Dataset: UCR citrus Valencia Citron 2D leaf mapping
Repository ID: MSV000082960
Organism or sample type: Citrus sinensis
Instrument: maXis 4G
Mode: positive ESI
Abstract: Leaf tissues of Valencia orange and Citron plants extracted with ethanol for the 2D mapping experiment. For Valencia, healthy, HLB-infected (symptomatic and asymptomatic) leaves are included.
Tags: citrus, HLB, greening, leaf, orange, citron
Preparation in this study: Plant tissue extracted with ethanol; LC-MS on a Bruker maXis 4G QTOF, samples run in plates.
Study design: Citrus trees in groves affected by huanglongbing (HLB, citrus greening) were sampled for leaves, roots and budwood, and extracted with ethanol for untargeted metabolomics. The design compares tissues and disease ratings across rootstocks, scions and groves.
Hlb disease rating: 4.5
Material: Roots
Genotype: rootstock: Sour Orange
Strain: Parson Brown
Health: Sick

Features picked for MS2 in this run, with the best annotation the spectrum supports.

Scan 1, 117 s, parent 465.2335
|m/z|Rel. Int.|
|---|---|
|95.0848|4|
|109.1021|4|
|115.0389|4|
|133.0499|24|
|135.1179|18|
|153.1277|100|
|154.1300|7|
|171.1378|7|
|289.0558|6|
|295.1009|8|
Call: Ion formula C21H37O11+; adduct and structure open.
Peak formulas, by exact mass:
95.0848 C7H11+
115.0389 C5H7O3+
133.0499 C5H9O4+
135.1179 C10H15+
153.1277 C10H17O+
171.1378 C10H19O2+
295.1009 C11H19O9+

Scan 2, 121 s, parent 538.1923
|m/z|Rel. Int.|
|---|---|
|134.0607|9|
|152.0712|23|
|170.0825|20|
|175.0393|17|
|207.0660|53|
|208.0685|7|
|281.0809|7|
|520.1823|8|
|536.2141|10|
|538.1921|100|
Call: C25H32NO12+; most likely C25H31NO12 as [M+H]+. No structure assigned.
Ranked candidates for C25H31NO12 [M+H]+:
COc1cc(C=CC(=O)OCC2OC(OCc3cnc(C)c(O)c3CO)C(O)C(O)C2O)cc(OC)c1O (in silico) (0.18)
none of these (0.82)
Peak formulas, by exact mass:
134.0607 C8H8NO+
152.0712 C8H10NO2+
170.0825 C8H12NO3+
175.0393 C10H7O3+
207.0660 C11H11O4+
281.0809 C17H13O4+
520.1823 C25H30NO11+ loss of H2O
538.1921 C25H32NO12+ (precursor)

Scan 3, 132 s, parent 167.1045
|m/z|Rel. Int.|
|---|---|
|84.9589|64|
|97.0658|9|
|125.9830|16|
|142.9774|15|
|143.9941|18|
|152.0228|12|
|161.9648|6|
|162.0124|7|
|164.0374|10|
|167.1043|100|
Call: No annotation.

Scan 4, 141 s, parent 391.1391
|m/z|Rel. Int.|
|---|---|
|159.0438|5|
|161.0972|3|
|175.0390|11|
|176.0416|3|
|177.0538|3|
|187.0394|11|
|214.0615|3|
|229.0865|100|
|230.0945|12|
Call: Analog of Columbianetin glucopyranoside (CC(C)(OC1OC(CO)C(O)C(O)C1O)C1Cc2c(ccc3ccc(=O)oc23)O1); mass difference -18.0106, -H2O. Ion formula C20H23O8+. The link is tentative.
Peak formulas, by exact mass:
159.0438 C10H7O2+
161.0972 C11H13O+
175.0390 C10H7O3+
177.0538 C10H9O3+
187.0394 C11H7O3+
229.0865 C14H13O3+

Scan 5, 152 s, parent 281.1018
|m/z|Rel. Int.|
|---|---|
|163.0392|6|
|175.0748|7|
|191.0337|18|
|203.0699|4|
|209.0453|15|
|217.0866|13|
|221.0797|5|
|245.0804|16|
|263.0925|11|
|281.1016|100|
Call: C14H17O6+; most likely C14H16O6 as [M+H]+. No structure assigned.
Peak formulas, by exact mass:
163.0392 C9H7O3+
175.0748 C11H11O2+
191.0337 C10H7O4+ loss of C4H10O2
203.0699 C12H11O3+ loss of C2H6O3
209.0453 C10H9O5+ loss of C4H8O
217.0866 C13H13O3+ loss of CH2O2 + H2O
221.0797 C12H13O4+ loss of C2H4O2
245.0804 C14H13O4+ loss of 2 H2O
263.0925 C14H15O5+ loss of H2O
281.1016 C14H17O6+ (precursor)

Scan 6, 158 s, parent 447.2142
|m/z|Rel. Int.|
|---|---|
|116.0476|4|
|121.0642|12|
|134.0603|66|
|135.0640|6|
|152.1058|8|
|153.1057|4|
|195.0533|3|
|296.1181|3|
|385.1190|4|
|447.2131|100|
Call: C23H31N2O7+; most likely C23H30N2O7 as [M+H]+. No structure assigned.
Ranked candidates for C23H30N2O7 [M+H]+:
CNCCc1ccc(OC2OC(COC(=O)c3ccccc3NC)C(O)C(O)C2O)cc1 (in silico) (0.18)
none of these (0.82)
Peak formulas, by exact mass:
121.0642 C8H9O+
134.0603 C8H8NO+
447.2131 C23H31N2O7+ (precursor)

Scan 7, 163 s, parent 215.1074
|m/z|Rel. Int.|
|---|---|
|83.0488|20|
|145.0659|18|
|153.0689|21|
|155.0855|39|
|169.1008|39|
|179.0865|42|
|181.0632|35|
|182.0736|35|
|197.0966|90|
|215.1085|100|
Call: Ion formula C14H15O2+; adduct and structure open.
Peak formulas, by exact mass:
83.0488 C5H7O+
145.0659 C10H9O+ loss of C4H6O
153.0689 C12H9+ loss of C2H6O2
155.0855 C12H11+ loss of C2H4O2
169.1008 C13H13+ loss of CH2O2
179.0865 C14H11+ loss of 2 H2O
197.0966 C14H13O+ loss of H2O
215.1085 C14H15O2+ (precursor)

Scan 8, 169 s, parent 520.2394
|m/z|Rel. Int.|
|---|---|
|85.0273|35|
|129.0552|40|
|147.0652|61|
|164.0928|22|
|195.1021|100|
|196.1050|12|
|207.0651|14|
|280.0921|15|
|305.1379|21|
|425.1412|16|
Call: Ion formula C23H38NO12+; adduct and structure open.
Peak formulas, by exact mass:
85.0273 C4H5O2+
129.0552 C6H9O3+
147.0652 C6H11O4+
164.0928 C6H14NO4+
195.1021 C11H15O3+
207.0651 C11H11O4+

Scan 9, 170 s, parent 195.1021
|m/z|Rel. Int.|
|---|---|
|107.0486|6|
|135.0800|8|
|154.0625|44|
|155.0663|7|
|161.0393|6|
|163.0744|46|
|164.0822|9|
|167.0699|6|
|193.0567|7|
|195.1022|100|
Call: C11H14O3, [M+H]+: 4-Allyl-2,6-dimethoxyphenol or an isomer (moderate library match). C=CCc1cc(OC)c(O)c(OC)c1 May be an in-source fragment of 8.
Peak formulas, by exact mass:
107.0486 C7H7O+ loss of C4H8O2
135.0800 C9H11O+ loss of C2H4O2
163.0744 C10H11O2+ loss of CH4O
167.0699 C9H11O3+ loss of C2H4
195.1022 C11H15O3+ (precursor)

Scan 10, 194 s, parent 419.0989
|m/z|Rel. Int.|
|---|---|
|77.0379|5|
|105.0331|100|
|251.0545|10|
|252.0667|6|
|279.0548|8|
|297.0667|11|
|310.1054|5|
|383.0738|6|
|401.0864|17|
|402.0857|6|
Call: Ion formula C20H19O10+; adduct and structure open.
Peak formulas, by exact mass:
77.0379 C6H5+
105.0331 C7H5O+
251.0545 C12H11O6+
383.0738 C20H15O8+ loss of 2 H2O
401.0864 C20H17O9+ loss of H2O

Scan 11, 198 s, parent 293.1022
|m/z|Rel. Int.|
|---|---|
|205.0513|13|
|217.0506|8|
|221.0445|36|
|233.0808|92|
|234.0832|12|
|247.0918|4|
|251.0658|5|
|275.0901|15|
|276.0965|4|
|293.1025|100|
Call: C15H17O6+; most likely C15H16O6 as [M+H]+. No structure assigned. Likely class: Coumarins and derivatives.
Ranked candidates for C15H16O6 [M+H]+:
Grandmarin, COc1cc2c(c3oc(=O)ccc13)C(O)C(O)C(C)(C)O2 (0.32)
none of these (0.68)
Peak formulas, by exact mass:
205.0513 C11H9O4+ loss of C4H8O2
217.0506 C12H9O4+ loss of C3H8O2
221.0445 C11H9O5+ loss of C4H8O
233.0808 C13H13O4+ loss of C2H4O2
275.0901 C15H15O5+ loss of H2O
293.1025 C15H17O6+ (precursor)

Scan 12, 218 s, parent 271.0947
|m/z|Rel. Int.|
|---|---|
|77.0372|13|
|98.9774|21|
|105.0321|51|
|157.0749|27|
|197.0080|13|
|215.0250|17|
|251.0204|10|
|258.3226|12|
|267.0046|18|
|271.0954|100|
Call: Unknown.

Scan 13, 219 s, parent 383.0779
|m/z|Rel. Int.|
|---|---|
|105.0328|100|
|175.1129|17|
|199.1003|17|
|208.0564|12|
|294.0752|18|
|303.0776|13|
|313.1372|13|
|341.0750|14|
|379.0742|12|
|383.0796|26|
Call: Unassigned.

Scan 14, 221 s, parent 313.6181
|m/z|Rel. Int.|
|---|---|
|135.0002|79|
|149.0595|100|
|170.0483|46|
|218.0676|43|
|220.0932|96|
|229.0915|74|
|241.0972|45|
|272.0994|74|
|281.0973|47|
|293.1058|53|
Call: Not annotated.

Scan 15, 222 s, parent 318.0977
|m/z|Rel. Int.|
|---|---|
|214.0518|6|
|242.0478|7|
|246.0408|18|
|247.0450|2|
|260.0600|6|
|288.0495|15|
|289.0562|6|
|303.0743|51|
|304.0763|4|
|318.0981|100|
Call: C16H16NO6+; most likely C16H15NO6 as [M+H]+. No structure assigned.
Peak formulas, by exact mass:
214.0518 C12H8NO3+
242.0478 C13H8NO4+ loss of C3H8O2
246.0408 C12H8NO5+ loss of C4H8O
288.0495 C14H10NO6+ loss of C2H6
318.0981 C16H16NO6+ (precursor)

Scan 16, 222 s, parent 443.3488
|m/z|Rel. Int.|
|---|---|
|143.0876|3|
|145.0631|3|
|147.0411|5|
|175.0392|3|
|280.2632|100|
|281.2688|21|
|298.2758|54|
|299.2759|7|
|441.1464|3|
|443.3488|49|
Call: C24H47N2O5+; most likely C24H46N2O5 as [M+H]+. No structure assigned. Likely class: Organooxygen compounds.
Ranked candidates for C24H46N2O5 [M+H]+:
CCC1CCCC(C)CCC(OC2OC(C)C(O)C(N)C2O)C(CC)CCCNC1=O (0.46)
CCC1CCCC(CC)C(=O)NCCCC(C)C(OC2OC(C)C(O)C(N)C2O)CC1 (0.13)
CCC1CCCC(C)C(=O)NCCCC(CC)C(OC2OC(C)C(O)C(N)C2O)CC1 (0.06)
none of these (0.35)
Peak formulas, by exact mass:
147.0411 C4H7N2O4+
280.2632 C18H34NO+
298.2758 C18H36NO2+
299.2759 C22H35+
443.3488 C24H47N2O5+ (precursor)

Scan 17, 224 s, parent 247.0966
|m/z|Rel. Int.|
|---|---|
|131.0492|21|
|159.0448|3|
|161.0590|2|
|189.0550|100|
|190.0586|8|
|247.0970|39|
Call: Ion formula C14H15O4+; adduct and structure open. Likely class: Coumarins and derivatives.
Peak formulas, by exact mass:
131.0492 C9H7O+
189.0550 C11H9O3+ loss of C3H6O
247.0970 C14H15O4+ (precursor)

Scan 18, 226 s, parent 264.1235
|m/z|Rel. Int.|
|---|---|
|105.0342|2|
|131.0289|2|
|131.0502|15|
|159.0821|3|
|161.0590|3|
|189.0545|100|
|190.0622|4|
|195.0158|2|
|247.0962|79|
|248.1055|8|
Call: Ion formula C14H18NO4+; adduct and structure open.
Peak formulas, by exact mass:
131.0502 C9H7O+
189.0545 C11H9O3+ loss of C3H9NO
247.0962 C14H15O4+ loss of NH3

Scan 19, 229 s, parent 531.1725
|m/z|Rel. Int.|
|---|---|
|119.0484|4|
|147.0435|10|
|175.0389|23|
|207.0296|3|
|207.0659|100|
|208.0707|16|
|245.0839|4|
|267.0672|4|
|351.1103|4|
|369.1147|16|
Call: Ion formula C23H31O14+; adduct and structure open. Likely class: Cinnamic acids and derivatives.
Peak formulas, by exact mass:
147.0435 C9H7O2+
175.0389 C10H7O3+
207.0659 C11H11O4+
351.1103 C17H19O8+

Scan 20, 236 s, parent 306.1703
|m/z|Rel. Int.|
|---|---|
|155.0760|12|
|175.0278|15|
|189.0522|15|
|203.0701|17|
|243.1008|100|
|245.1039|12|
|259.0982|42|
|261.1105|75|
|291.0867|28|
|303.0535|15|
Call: Ion formula C17H24NO4+; adduct and structure open.
Peak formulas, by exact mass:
203.0701 C12H11O3+
243.1008 C15H15O3+ loss of C2H9NO
261.1105 C15H17O4+ loss of C2H7N

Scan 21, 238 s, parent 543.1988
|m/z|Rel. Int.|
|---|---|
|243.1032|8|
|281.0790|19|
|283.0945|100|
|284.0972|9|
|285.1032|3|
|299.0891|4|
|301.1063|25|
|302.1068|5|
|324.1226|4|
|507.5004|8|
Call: Ion formula C30H32NaO8+; adduct and structure open.
Peak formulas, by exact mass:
243.1032 C15H15O3+
281.0790 C15H14NaO4+
283.0945 C15H16NaO4+
299.0891 C15H16NaO5+

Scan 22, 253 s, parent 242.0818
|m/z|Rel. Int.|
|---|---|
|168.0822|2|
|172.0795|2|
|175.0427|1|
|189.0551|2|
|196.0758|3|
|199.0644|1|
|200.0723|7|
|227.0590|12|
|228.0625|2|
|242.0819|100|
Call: C14H12NO3+; most likely C14H11NO3 as [M+H]+. No structure assigned. Likely class: Quinolines and derivatives.
Ranked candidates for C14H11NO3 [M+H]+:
1,3-dihydroxy-N-methylacridone, Cn1c2ccccc2c(=O)c2c(O)cc(O)cc21 (0.49)
3,8-dihydroxy-5-methylphenanthridin-6-one, Cn1c(=O)c2cc(O)ccc2c2ccc(O)cc21 (0.06)
1,3-dihydroxy-8-methyl-10H-acridin-9-one, Cc1cccc2[nH]c3cc(O)cc(O)c3c(=O)c12 (0.05)
none of these (0.40)
Peak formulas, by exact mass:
168.0822 C12H10N+ loss of C2H2O3
189.0551 C11H9O3+ loss of C3H3N
196.0758 C13H10NO+ loss of CH2O2
200.0723 C12H10NO2+ loss of C2H2O
242.0819 C14H12NO3+ (precursor)

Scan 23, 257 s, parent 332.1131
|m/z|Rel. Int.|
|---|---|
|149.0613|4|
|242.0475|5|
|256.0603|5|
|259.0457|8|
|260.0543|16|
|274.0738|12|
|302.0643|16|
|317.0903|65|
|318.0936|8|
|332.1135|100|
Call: C17H18NO6+; most likely C17H17NO6 as [M+H]+. No structure assigned. Likely class: Quinolines and derivatives.
Peak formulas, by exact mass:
149.0613 C9H9O2+
242.0475 C13H8NO4+ loss of C4H10O2
256.0603 C14H10NO4+ loss of C3H8O2
260.0543 C13H10NO5+ loss of C4H8O
274.0738 C14H12NO5+ loss of C3H6O
302.0643 C15H12NO6+ loss of C2H6
332.1135 C17H18NO6+ (precursor)

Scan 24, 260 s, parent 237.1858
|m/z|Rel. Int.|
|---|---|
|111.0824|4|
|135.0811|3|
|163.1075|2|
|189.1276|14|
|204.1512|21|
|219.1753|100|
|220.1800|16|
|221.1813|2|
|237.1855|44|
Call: C15H25O2+; most likely C15H24O2 as [M+H]+. No structure assigned.
Ranked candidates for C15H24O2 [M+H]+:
CC1=CC2C(CC1=O)C(C)CC(O)C2C(C)C (0.24)
Carissone, CC1=C2CC(C(C)(C)O)CCC2(C)CCC1=O (0.21)
11-hydroxyeremophil-1(10)-en-2-one, CC1CC(=O)C=C2CCC(C(C)(C)O)CC21C (0.04)
CC1CC(=O)C2=C1CC(C(C)(C)O)CCC2C (0.03)
none of these (0.48)
Peak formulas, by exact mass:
189.1276 C13H17O+ loss of C2H8O
219.1753 C15H23O+ loss of H2O
237.1855 C15H25O2+ (precursor)

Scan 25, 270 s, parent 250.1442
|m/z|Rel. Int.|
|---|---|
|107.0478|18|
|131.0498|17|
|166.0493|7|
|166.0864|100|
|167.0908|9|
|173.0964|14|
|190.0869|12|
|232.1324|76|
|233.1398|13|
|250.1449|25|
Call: Ion formula C14H20NO3+; adduct and structure open.
Peak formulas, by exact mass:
131.0498 C9H7O+
166.0493 C8H8NO3+ loss of C6H12
166.0864 C9H12NO2+ loss of C5H8O
173.0964 C12H13O+ loss of C2H7NO2
190.0869 C11H12NO2+ loss of C3H8O
232.1324 C14H18NO2+ loss of H2O
250.1449 C14H20NO3+ (precursor)

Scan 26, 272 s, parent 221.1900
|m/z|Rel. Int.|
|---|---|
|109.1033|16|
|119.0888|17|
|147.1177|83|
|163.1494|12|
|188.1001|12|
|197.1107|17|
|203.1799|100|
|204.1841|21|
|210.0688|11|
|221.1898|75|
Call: Ion formula C15H25O+; adduct and structure open.
Ranked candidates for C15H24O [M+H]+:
b-Caryophyllene oxide, C=C1CCC2OC2(C)CCC2C1CC2(C)C (0.07)
1,4,4,8-tetramethyl-12-oxatricyclo[7.2.1.02,5]dodec-7-ene, CC1=CCC2C(CC2(C)C)C2(C)CCC1O2 (0.04)
none of these (0.89)
Peak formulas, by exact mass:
147.1177 C11H15+ loss of C4H10O
163.1494 C12H19+ loss of C3H6O
203.1799 C15H23+ loss of H2O
221.1898 C15H25O+ (precursor)

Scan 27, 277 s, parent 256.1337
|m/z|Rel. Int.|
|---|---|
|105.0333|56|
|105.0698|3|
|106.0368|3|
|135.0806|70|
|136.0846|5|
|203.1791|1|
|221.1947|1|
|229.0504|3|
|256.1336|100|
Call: Ion formula C16H18NO2+; adduct and structure open. Likely class: Benzene and substituted derivatives.
Peak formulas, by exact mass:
105.0333 C7H5O+
105.0698 C8H9+
135.0806 C9H11O+
256.1336 C16H18NO2+ (precursor)

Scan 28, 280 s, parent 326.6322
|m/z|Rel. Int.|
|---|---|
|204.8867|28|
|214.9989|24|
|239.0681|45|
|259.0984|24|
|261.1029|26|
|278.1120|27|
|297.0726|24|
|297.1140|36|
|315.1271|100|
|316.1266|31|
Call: Unassigned.

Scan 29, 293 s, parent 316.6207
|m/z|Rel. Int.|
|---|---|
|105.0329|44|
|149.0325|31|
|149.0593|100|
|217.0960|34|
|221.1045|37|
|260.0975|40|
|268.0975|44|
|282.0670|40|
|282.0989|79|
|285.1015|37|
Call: Unassigned.

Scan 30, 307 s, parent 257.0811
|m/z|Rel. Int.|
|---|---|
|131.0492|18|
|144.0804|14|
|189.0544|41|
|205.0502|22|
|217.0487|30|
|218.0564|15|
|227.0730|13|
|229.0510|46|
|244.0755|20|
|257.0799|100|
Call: Ion formula C15H13O4+; adduct and structure open.
Peak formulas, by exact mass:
131.0492 C9H7O+
189.0544 C11H9O3+ loss of C4H4O
205.0502 C11H9O4+ loss of C4H4
217.0487 C12H9O4+ loss of C3H4
227.0730 C14H11O3+ loss of CH2O
229.0510 C13H9O4+ loss of C2H4
257.0799 C15H13O4+ (precursor)
